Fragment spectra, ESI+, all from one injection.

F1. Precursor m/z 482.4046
57.0704 : 24 "C4H9+" / 71.0858 : 25 "C5H11+" / 80.9479 : 3 / 85.1012 : 14 "C6H13+" / 89.0598 : 100 / 97.1012 : 2 / 133.0859 : 50 / 177.1120 : 13 / 271.2635 : 2 / 283.1746 : 18 "C12H27O7+" / 447.3444 : 2 / 465.3782 : 10 "C25H53O7+ (NH3 lost)"
-> Likely formula C25H52O7 ([M+NH4]+, ion C25H56NO7+). Likely class: Organooxygen compounds. (p = 1.00). RT 311 s.
Structure candidates for C25H52O7 [M+NH4]+, most likely first: CCCCCCCCCCCCCOCCOCCOCCOCCOCCOCCO: 0.30; CC(C)CCCCCCCCCCOCCOCCOCCOCCOCCOCCO: 0.11; none of these: 0.59

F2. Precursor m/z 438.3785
57.0704 : 24 "C4H9+" / 71.0858 : 25 "C5H11+" / 73.0652 : 4 "C4H9O+" / 80.9480 : 4 / 83.0855 : 2 / 85.1013 : 15 "C6H13+" / 87.0553 : 2 / 89.0598 : 100 / 97.1012 : 3 / 99.1169 : 3 / 107.0705 : 2 / 111.1170 : 2 / 133.0860 : 51 / 151.0966 : 3 / 177.1121 : 8 / 195.1227 : 3 / 239.1489 : 23 "C10H23O6+" / 421.3530 : 17 "C23H49O6+ (NH3 lost)" / 422.3563 : 3
-> Likely formula C23H48O6 ([M+NH4]+, ion C23H52NO6+). Likely class: Organooxygen compounds. (p = 0.99). RT 312 s.
Structure candidates for C23H48O6 [M+NH4]+, most likely first: 2-[2-[2-[2-(2-tridecoxyethoxy)ethoxy]ethoxy]ethoxy]ethanol, CCCCCCCCCCCCCOCCOCCOCCOCCOCCO: 0.30; none of these: 0.70

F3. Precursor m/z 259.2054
69.0703 : 19 "C5H9+" / 71.0494 : 24 "C4H7O+" / 80.9481 : 17 / 81.0700 : 6 "C6H9+" / 82.9451 : 18 / 83.0491 : 5 "C5H7O+" / 83.0854 : 5 "C6H11+" / 85.0650 : 22 "C5H9O+" / 93.0701 : 8 "C7H9+" / 95.0855 : 8 "C7H11+" / 105.0702 : 5 "C8H9+" / 107.0855 : 6 "C8H11+" / 109.0645 : 6 "C7H9O+" / 109.1012 : 8 "C8H13+" / 111.0805 : 7 "C7H11O+" / 119.0855 : 39 "C9H11+" / 121.1012 : 7 "C9H13+" / 123.1170 : 22 "C9H15+" / 131.0862 : 6 "C10H11+" / 133.1013 : 21 "C10H13+" / 135.0805 : 23 "C9H11O+" / 137.0969 : 5 "C9H13O+" / 145.1010 : 17 "C11H13+" / 147.1165 : 6 "C11H15+" / 149.1332 : 4 "C11H17+" / 157.1011 : 8 "C12H13+" / 159.1168 : 25 "C12H15+" / 161.1327 : 22 "C12H17+ (C6H10O lost)" / 171.1169 : 16 "C13H15+ (C5H12O lost)" / 175.1484 : 100 "C13H19+ (C5H8O lost)" / 177.1276 : 4 "C12H17O+ (C6H10 lost)" / 185.1324 : 16 "C14H17+ (C4H10O lost)" / 201.1632 : 25 "C15H21+ (C3H6O lost)" / 203.1427 : 7 "C14H19O+ (C4H8 lost)" / 241.1954 : 14 "C18H25+ (H2O lost)" / 259.2061 : 65 "C18H27O+ precursor"
-> Composition C18H27O+; not identified further. Likely class: Prenol lipids. (p = 1.00). RT 313 s.

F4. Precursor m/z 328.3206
55.0549 : 8 "C4H7+" / 57.0704 : 23 "C4H9+" / 67.0544 : 7 "C5H7+" / 69.0702 : 80 "C5H9+" / 71.0860 : 6 "C5H11+" / 80.9479 : 28 / 81.0700 : 42 "C6H9+" / 82.9451 : 31 / 83.0857 : 50 "C6H11+" / 85.1016 : 5 "C6H13+" / 87.0797 : 5 "C5H11O+" / 89.0597 : 6 / 95.0854 : 79 "C7H11+" / 97.1011 : 45 "C7H13+" / 98.9843 : 9 / 107.0857 : 8 "C8H11+" / 109.1012 : 100 "C8H13+" / 111.1170 : 48 "C8H15+" / 121.1013 : 8 "C9H13+" / 123.1169 : 54 "C9H15+" / 125.1325 : 21 "C9H17+" / 127.1119 : 13 "C8H15O+" / 135.1169 : 9 "C10H15+" / 137.1323 : 38 "C10H17+" / 149.1327 : 28 "C11H17+" / 151.1482 : 59 "C11H19+" / 161.8027 : 5 / 165.1643 : 23 "C12H21+" / 191.1793 : 20 / 205.1954 : 8 / 233.2269 : 11 "C17H29+ (C3H13NO2 lost)" / 235.2219 : 6 / 275.2736 : 9 "C20H35+ (2 H2O + NH3 lost)" / 286.3101 : 9 "C18H40NO+ (C2H2O lost)" / 311.2934 : 80 "C20H39O2+ (NH3 lost)"
-> Likely formula C20H38O2 ([M+NH4]+, ion C20H42NO2+). (p = 0.95). RT 313 s.

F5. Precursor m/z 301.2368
55.0547 : 11 "C4H7+" / 57.0703 : 10 "C4H9+" / 67.0546 : 7 "C5H7+" / 69.0339 : 4 / 69.0702 : 10 "C5H9+" / 71.0858 : 6 "C5H11+" / 79.0544 : 5 "C6H7+" / 81.0701 : 8 "C6H9+" / 83.0856 : 20 "C6H11+" / 93.0699 : 8 "C7H9+" / 95.0856 : 2 / 97.1013 : 60 "C7H13+" / 107.0857 : 20 "C8H11+" / 117.0699 : 4 "C9H9+" / 125.0962 : 79 "C8H13O+" / 135.0806 : 11 "C9H11O+" / 143.1069 : 14 "C8H15O2+" / 153.0910 : 17 "C9H13O2+" / 171.1017 : 19 "C9H15O3+" / 189.1123 : 100 "C9H17O4+" / 190.1154 : 4 / 245.1748 : 30 "C13H25O4+ (C4H8 lost)" / 272.2943 : 4
-> Likely formula C17H32O4 ([M+H]+, ion C17H33O4+). Likely class: Fatty Acyls. (p = 0.98). RT 314 s.
Structure candidates for C17H32O4 [M+H]+, most likely first: Dibutyl nonanedioate, CCCCOC(=O)CCCCCCCC(=O)OCCCC: 0.09; bis(2-methylpropyl) nonanedioate, CC(C)COC(=O)CCCCCCCC(=O)OCC(C)C: 0.04; none of these: 0.87

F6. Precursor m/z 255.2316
55.0547 : 35 "C4H7+" / 57.0704 : 100 "C4H9+" / 67.0546 : 25 "C5H7+" / 69.0702 : 90 "C5H9+" / 71.0858 : 80 "C5H11+" / 79.0544 : 12 "C6H7+" / 80.9480 : 11 / 81.0701 : 62 "C6H9+" / 83.0857 : 93 "C6H11+" / 85.0649 : 9 "C5H9O+" / 85.1013 : 40 "C6H13+" / 93.0699 : 40 "C7H9+" / 95.0856 : 63 "C7H11+" / 97.0649 : 34 "C6H9O+" / 97.1013 : 73 "C7H13+" / 107.0856 : 44 "C8H11+" / 109.1013 : 35 "C8H13+" / 111.0805 : 29 "C7H11O+" / 111.1169 : 21 "C8H15+" / 121.1013 : 55 "C9H13+" / 123.1170 : 23 "C9H15+" / 125.0962 : 29 "C8H13O+" / 129.0911 : 10 "C7H13O2+" / 135.1169 : 67 "C10H15+" / 137.1323 : 11 "C10H17+" / 139.1118 : 30 "C9H15O+" / 149.1327 : 60 / 153.1275 : 27 "C10H17O+" / 163.1483 : 41 / 167.1433 : 19 "C11H19O+ (C5H12O lost)" / 177.1640 : 13 "C13H21+ (C3H10O2 lost)" / 181.1589 : 14 "C12H21O+ (C4H10O lost)" / 195.1384 : 11 / 219.2109 : 78 "C16H27+ (2 H2O lost)" / 220.2143 : 10 / 237.2215 : 35 "C16H29O+ (H2O lost)"
-> Composition C16H31O2+; not identified further. Likely class: Fatty Acyls. (p = 1.00). RT 316 s.

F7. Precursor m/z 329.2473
67.0547 : 9 "C5H7+" / 69.0702 : 18 "C5H9+" / 80.9480 : 23 / 81.0701 : 24 "C6H9+" / 82.9450 : 21 / 83.0857 : 7 "C6H11+" / 91.0542 : 15 "C7H7+" / 93.0698 : 17 "C7H9+" / 95.0859 : 32 "C7H11+" / 98.9843 : 6 / 105.0698 : 7 "C8H9+" / 107.0856 : 15 "C8H11+" / 109.1013 : 23 "C8H13+" / 117.0698 : 7 "C9H9+" / 119.0854 : 15 "C9H11+" / 121.1013 : 21 "C9H13+" / 123.1169 : 9 "C9H15+" / 124.0869 : 7 / 131.0857 : 7 "C10H11+" / 133.1012 : 8 "C10H13+" / 135.1169 : 9 "C10H15+" / 143.0857 : 7 "C11H11+" / 145.1015 : 15 "C11H13+" / 147.1172 : 21 "C11H15+" / 149.1325 : 14 "C11H17+" / 159.1167 : 7 "C12H15+" / 161.1326 : 7 "C12H17+" / 163.1477 : 6 "C12H19+" / 173.1328 : 15 "C13H17+" / 175.1487 : 16 "C13H19+" / 183.1163 : 6 "C14H15+" / 187.1114 : 6 "C13H15O+" / 207.1227 : 6 / 215.1801 : 8 "C16H23+" / 259.1685 : 6 "C17H23O2+ (C5H10 lost)" / 329.2470 : 100 "C22H33O2+ precursor"
-> Composition C22H33O2+; not identified further. (p = 1.00). RT 317 s.

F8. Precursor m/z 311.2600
55.0547 : 18 "C4H7+" / 57.0703 : 43 "C4H9+" / 67.0546 : 39 "C5H7+" / 69.0702 : 55 "C5H9+" / 71.0857 : 28 "C5H11+" / 80.9482 : 12 / 81.0701 : 96 "C6H9+" / 82.9449 : 7 / 83.0856 : 35 "C6H11+" / 85.0648 : 13 "C5H9O+" / 85.1013 : 26 "C6H13+" / 93.0700 : 18 "C7H9+" / 95.0856 : 100 "C7H11+" / 97.0649 : 7 "C6H9O+" / 97.1012 : 26 "C7H13+" / 107.0860 : 23 "C8H11+" / 109.1012 : 90 "C8H13+" / 111.1169 : 13 "C8H15+" / 113.0960 : 14 "C7H13O+" / 121.1014 : 25 "C9H13+" / 123.1167 : 35 "C9H15+" / 125.0961 : 31 "C8H13O+" / 127.1115 : 13 "C8H15O+" / 133.1009 : 13 "C10H13+" / 135.1168 : 20 "C10H15+" / 137.1326 : 16 "C10H17+" / 149.1327 : 17 "C11H17+" / 151.1480 : 10 "C11H19+" / 156.0765 : 12 / 163.1485 : 18 "C12H19+" / 167.1426 : 7 "C11H19O+" / 169.1223 : 17 "C10H17O2+" / 251.1175 : 34 / 251.2368 : 6 "C17H31O+ (C2H4O2 lost)" / 270.3148 : 13 / 279.2317 : 79 "C18H31O2+ (CH4O lost)"
-> Composition C19H35O3+; not identified further. Likely class: Fatty Acyls. (p = 1.00). RT 320 s.

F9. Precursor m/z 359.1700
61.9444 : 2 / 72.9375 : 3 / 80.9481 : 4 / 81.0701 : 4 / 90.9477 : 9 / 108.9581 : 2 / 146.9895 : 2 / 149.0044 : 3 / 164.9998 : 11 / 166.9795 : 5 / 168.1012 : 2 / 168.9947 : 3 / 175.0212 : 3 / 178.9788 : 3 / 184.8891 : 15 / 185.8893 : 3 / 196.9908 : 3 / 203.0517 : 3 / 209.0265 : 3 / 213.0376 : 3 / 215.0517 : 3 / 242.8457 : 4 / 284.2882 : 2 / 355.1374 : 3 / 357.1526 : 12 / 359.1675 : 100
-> Not annotated. RT 321 s.

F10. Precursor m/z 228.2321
55.0547 : 10 "C4H7+" / 56.0499 : 2 "C3H6N+" / 57.0704 : 6 "C4H9+" / 67.0546 : 2 "C5H7+" / 69.0702 : 13 "C5H9+" / 70.0654 : 14 "C4H8N+" / 71.0858 : 3 "C5H11+" / 81.0700 : 3 "C6H9+" / 83.0856 : 12 "C6H11+" / 84.0809 : 17 "C5H10N+" / 85.1012 : 1 / 95.0854 : 2 "C7H11+" / 97.1012 : 8 "C7H13+" / 98.0963 : 2 "C6H12N+" / 99.0078 : 1 / 109.1011 : 2 "C8H13+" / 111.1169 : 2 "C8H15+" / 119.9753 : 2 / 163.9652 : 2 / 210.2226 : 4 "C14H28N+ (H2O lost)" / 228.2323 : 100 "C14H30NO+ precursor"
-> Composition C14H30NO+; not identified further. (p = 1.00). RT 321 s.

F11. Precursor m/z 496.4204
57.0704 : 5 "C4H9+" / 71.0860 : 2 / 80.9479 : 10 / 89.0598 : 100 / 133.0861 : 56 / 177.1124 : 16 / 195.1231 : 2 / 239.1488 : 3 / 283.1750 : 51 "C12H27O7+" / 284.1781 : 2
-> Likely formula C26H54O7 ([M+NH4]+, ion C26H58NO7+). Likely class: Organooxygen compounds. (p = 0.91). RT 322 s.
Structure candidates for C26H54O7 [M+NH4]+, most likely first: 3,6,9,12,15,18-Hexaoxadotriacontan-1-ol, CCCCCCCCCCCCCCOCCOCCOCCOCCOCCOCCO: 0.30; CCCCCCCCCCCCC(C)OCCOCCOCCOCCOCCOCCO (in silico): 0.07; none of these: 0.63

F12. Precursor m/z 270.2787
57.0704 : 21 "C4H9+" / 69.0702 : 1 "C5H9+" / 71.0858 : 25 "C5H11+" / 83.0856 : 1 / 85.1013 : 1 / 158.1541 : 33 "C9H20NO+" / 159.1576 : 1 / 228.2322 : 8 "C14H30NO+ (C3H6 lost)" / 229.2361 : 2 / 270.2790 : 100 "C17H36NO+ precursor"
-> Likely formula C17H35NO ([M+H]+, ion C17H36NO+). (p = 0.94). RT 323 s.

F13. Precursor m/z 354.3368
55.0547 : 28 "C4H7+" / 57.0704 : 41 "C4H9+" / 67.0546 : 31 "C5H7+" / 69.0702 : 85 "C5H9+" / 71.0858 : 36 "C5H11+" / 81.0701 : 71 "C6H9+" / 83.0857 : 97 "C6H11+" / 85.1013 : 21 "C6H13+" / 93.0701 : 15 "C7H9+" / 95.0856 : 85 "C7H11+" / 97.0648 : 9 "C6H9O+" / 97.1012 : 100 "C7H13+" / 107.0856 : 17 "C8H11+" / 109.1012 : 47 "C8H13+" / 111.0806 : 12 "C7H11O+" / 111.1168 : 49 "C8H15+" / 119.0860 : 11 / 121.1012 : 33 "C9H13+" / 123.1169 : 30 "C9H15+" / 125.1323 : 19 "C9H17+" / 133.1016 : 18 / 135.1168 : 20 "C10H15+" / 137.1328 : 14 "C10H17+" / 139.1118 : 9 "C9H15O+" / 147.1173 : 14 / 149.1324 : 15 "C11H17+" / 161.1322 : 15 / 175.1480 : 15 / 177.1637 : 10 "C13H21+" / 179.1432 : 9 "C12H19O+" / 193.1589 : 10 "C13H21O+" / 301.2880 : 20 / 308.8996 : 26 / 319.3000 : 40 "C22H39O+ (H2O + NH3 lost)" / 336.3260 : 12 / 354.3373 : 13 "C22H44NO2+ precursor"
-> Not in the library, but it fragments like FA 22:1 amide offset by +15.9949 = +O. So [M+H]+ of C22H43NO2. Probably an extra oxygen (hydroxylated or oxidized form); the site is not known. The formula is firmer than the structure. RT 326 s.

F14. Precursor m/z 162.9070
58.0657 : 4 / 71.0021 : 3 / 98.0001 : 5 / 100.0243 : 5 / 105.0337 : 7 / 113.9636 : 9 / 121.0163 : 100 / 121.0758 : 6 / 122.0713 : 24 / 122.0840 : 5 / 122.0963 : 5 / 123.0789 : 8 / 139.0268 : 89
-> No confident match or formula. RT 327 s.

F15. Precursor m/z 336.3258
55.0547 : 14 "C4H7+" / 57.0704 : 25 "C4H9+" / 67.0546 : 47 "C5H7+" / 69.0703 : 56 "C5H9+" / 71.0860 : 12 "C5H11+" / 80.9480 : 28 / 81.0702 : 100 "C6H9+" / 83.0856 : 37 "C6H11+" / 91.0543 : 24 "C7H7+" / 93.0699 : 10 "C7H9+" / 95.0855 : 86 "C7H11+" / 97.0648 : 11 "C6H9O+" / 97.1014 : 42 "C7H13+" / 100.9954 : 6 / 105.0696 : 12 "C8H9+" / 107.0853 : 21 "C8H11+" / 109.1013 : 53 "C8H13+" / 111.0802 : 8 "C7H11O+" / 111.1165 : 14 "C8H15+" / 114.0919 : 7 "C6H12NO+" / 119.0859 : 10 "C9H11+" / 121.1012 : 23 "C9H13+" / 123.1169 : 23 "C9H15+" / 131.0857 : 22 "C10H11+" / 133.1013 : 10 "C10H13+" / 135.1171 : 15 "C10H15+" / 137.1325 : 24 "C10H17+" / 147.1174 : 9 "C11H15+" / 149.1328 : 8 "C11H17+" / 161.1321 : 11 "C12H17+" / 165.1648 : 8 "C12H21+" / 175.1478 : 7 "C13H19+" / 243.9350 : 7 / 301.2885 : 11 "C22H37+ (H2O + NH3 lost)" / 319.2995 : 42 "C22H39O+ (NH3 lost)" / 336.3257 : 25 "C22H42NO+ precursor"
-> Composition C22H42NO+; not identified further. (p = 0.99). RT 328 s.

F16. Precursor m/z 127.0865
55.0548 : 2 / 56.8989 : 2 / 58.0656 : 9 "C3H8N+ (C3H3NO lost)" / 59.0608 : 68 "C2H7N2+ (C4H4O lost)" / 67.0545 : 2 / 68.0499 : 18 "C4H6N+ (C2H5NO lost)" / 69.0338 : 20 "C4H5O+ (C2H6N2 lost)" / 69.0703 : 4 "C5H9+ (CH2N2O lost)" / 71.0605 : 2 / 81.0337 : 8 "C5H5O+ (CH6N2 lost)" / 81.0700 : 10 / 82.0653 : 9 "C5H8N+ (CH3NO lost)" / 84.0447 : 7 "C4H6NO+ (C2H5N lost)" / 84.0563 : 2 / 84.0807 : 3 "C5H10N+ (HNCO lost)" / 85.0397 : 50 "C3H5N2O+ (C3H6 lost)" / 85.0762 : 47 "C4H9N2+ (C2H2O lost)" / 86.0350 : 2 / 86.0600 : 14 "C4H8NO+ (C2H3N lost)" / 86.0966 : 8 / 87.0188 : 2 / 90.9724 : 2 / 91.9258 : 2 / 94.1196 : 2 / 99.0919 : 20 "C5H11N2+ (CO lost)" / 109.0284 : 21 / 109.0761 : 4 "C6H9N2+ (H2O lost)" / 109.1015 : 4 / 110.0600 : 12 "C6H8NO+ (NH3 lost)" / 110.0964 : 3 / 127.0868 : 100 "C6H11N2O+ precursor"
-> Likely formula C6H10N2O ([M+H]+, ion C6H11N2O+). (p = 0.91). RT 328 s.
Structure candidates for C6H10N2O [M+H]+, most likely first: 2,4-dimethyl-4,5-dihydro-1H-pyrimidin-6-one, CC1=NC(C)CC(=O)N1: 0.51; 2,5-dimethyl-4,5-dihydro-1H-pyrimidin-6-one, CC1=NCC(C)C(=O)N1: 0.12; 2-methyl-1,4,5,6-tetrahydro-1,3-diazepin-7-one, CC1=NCCCC(=O)N1: 0.05; none of these: 0.32

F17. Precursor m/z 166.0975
59.0609 : 2 / 83.0605 : 9 "C4H7N2+ (C4H5NO lost)" / 84.0446 : 5 "C4H6NO+ (C4H6N2 lost)" / 84.9599 : 2 / 107.0604 : 4 "C6H7N2+ (C2H5NO lost)" / 124.0870 : 100 "C6H10N3+ (C2H2O lost)" / 125.0710 : 10 "C6H9N2O+ (C2H3N lost)" / 125.0823 : 10 / 125.0906 : 3 / 142.9670 : 2 / 148.0869 : 10 "C8H10N3+ (H2O lost)" / 149.0715 : 7 "C8H9N2O+ (NH3 lost)" / 166.0975 : 41 "C8H12N3O+ precursor"
-> Likely formula C8H11N3O ([M+H]+, ion C8H12N3O+). (p = 0.88). RT 329 s.
Structure candidates for C8H11N3O [M+H]+, most likely first: N-(2,5-dimethylpyrimidin-4-yl)acetamide, CC(=O)Nc1nc(C)ncc1C (in silico): 0.09; CC(=O)Nc1cnc(C)nc1C (in silico): 0.04; CC(=O)Nc1nc(C)cnc1C (in silico): 0.04; none of these: 0.83

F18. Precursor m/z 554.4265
57.0704 : 33 "C4H9+" / 59.0613 : 4 / 63.0208 : 4 / 71.0858 : 38 "C5H11+" / 73.0287 : 98 "C3H5O2+" / 80.9480 : 7 / 85.1010 : 17 "C6H13+" / 89.0598 : 100 "C4H9O2+" / 117.0914 : 6 "C6H13O2+" / 133.0858 : 55 "C6H13O3+" / 137.8643 : 6 / 162.1799 : 5 / 177.1127 : 19 "C8H17O4+" / 197.9516 : 5 / 327.1996 : 10
-> Likely formula C28H56O9 ([M+NH4]+, ion C28H60NO9+). (p = 0.99). RT 330 s.
Structure candidates for C28H56O9 [M+NH4]+, most likely first: CCCCCCCCCCCCCC(=O)OCCOCCOCCOCCOCCOCCOCCO: 0.25; none of these: 0.75

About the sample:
Source given for the study: environmental samples
Mass spectrometer: Q Exactive
Preparation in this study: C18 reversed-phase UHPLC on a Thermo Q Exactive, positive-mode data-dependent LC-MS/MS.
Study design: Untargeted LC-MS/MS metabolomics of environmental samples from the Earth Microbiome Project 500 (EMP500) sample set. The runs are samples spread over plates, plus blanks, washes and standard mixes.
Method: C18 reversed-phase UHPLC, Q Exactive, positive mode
Title: EMP 500 Metabolomics
